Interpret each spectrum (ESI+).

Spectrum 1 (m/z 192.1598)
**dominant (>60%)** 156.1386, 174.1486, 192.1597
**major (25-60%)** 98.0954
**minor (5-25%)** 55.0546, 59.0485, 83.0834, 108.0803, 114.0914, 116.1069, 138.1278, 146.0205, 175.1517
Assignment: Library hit: Triisopropanolamine; C9H21NO3; [M+H]+; C(C)(O)CN(CC(C)O)CC(C)O. RT = 1.7 min.
Peak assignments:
59.0485: C3H7O+
114.0914: C6H12NO+
116.1069: C6H14NO+
138.1278: C9H16N+
156.1386: C9H18NO+
174.1486: C9H20NO2+
192.1597: precursor

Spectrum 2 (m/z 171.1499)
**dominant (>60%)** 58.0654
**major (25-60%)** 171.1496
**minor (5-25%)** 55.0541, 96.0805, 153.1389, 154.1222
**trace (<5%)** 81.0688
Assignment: C9H19N2O+; most likely C9H18N2O as [M+H]+. No structure assigned. (p = 0.96). RT = 2.5 min.
Peak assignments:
55.0541: C4H7+
58.0654: C3H8N+
96.0805: C6H10N+
153.1389: C9H17N2+
154.1222: C9H16NO+
171.1496: precursor
Chance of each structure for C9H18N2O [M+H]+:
CC1(C)CC(=NO)CC(C)(C)N1 (38%)
other (62%)

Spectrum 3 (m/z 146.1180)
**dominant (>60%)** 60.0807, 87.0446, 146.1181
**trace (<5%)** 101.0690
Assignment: The ion is C7H16NO2+. (p = 1.00). RT = 1.4 min.
Peak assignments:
60.0807: C3H10N+
87.0446: C4H7O2+
146.1181: precursor

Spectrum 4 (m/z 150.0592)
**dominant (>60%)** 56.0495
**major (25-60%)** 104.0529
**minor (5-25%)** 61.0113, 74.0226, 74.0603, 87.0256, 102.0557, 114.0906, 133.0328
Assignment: Methionine, C5H11NO2S, [M+H]+, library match (level 2). SMILES NC(CCSC)C(=O)O A positional isomer or stereoisomer could give the same spectrum. RT = 1.9 min.
Peak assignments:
56.0495: C3H6N+
61.0113: C2H5S+
74.0603: C3H8NO+
87.0256: C4H7S+
102.0557: C4H8NO2+
104.0529: C4H10NS+
133.0328: C5H9O2S+

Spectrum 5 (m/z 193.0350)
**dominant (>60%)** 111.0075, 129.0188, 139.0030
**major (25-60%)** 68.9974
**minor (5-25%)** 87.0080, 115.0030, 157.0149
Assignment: [M+H]+, C6H8O7, O=C(O)CC(O)(CC(=O)O)C(=O)O, Citric acid [level 2] No standard was run, so an isomer is possible. RT = 2.3 min.
Peak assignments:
68.9974: C3HO2+
87.0080: C3H3O3+
111.0075: C5H3O3+
115.0030: C4H3O4+
129.0188: C5H5O4+

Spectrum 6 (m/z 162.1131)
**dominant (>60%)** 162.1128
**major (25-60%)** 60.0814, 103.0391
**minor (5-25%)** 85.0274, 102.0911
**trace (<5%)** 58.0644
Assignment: The ion is C7H16NO3+. (p = 1.00). RT = 1.3 min.
Peak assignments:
58.0644: C3H8N+
60.0814: C3H10N+
85.0274: C4H5O2+
102.0911: C5H12NO+
103.0391: C4H7O3+
162.1128: precursor

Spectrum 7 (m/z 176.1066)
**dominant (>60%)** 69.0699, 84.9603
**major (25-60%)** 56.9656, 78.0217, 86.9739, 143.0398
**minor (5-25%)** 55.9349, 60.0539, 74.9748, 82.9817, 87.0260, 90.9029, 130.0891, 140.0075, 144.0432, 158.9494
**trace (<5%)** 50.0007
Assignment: Unassigned. RT = 3.8 min

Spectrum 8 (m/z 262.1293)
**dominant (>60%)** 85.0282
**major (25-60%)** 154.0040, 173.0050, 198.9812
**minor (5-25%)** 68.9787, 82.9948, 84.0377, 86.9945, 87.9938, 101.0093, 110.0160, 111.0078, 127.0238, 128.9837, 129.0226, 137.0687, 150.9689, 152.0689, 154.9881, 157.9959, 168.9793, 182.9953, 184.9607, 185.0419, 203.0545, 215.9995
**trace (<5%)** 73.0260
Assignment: Level 3: CAR 4:1;O2 | C11H19NO6 | [M+H]+. RT = 2.5 min.
Peak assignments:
85.0282: C4H5O2+
111.0078: C5H3O3+
127.0238: C2H7O6+
203.0545: C8H11O6+

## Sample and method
Sample origin: Mus musculus
Acquired on: 6545 Q-TOF LC/MS
This injection: health: healthy; latitude and longitude as deposited: 40.00 N, 83.02 W; material: bronchoalveolar lavage fluid; treatment: no ARDS, untreated; extract: chloroform-methanol-water (1:3:1)
Title: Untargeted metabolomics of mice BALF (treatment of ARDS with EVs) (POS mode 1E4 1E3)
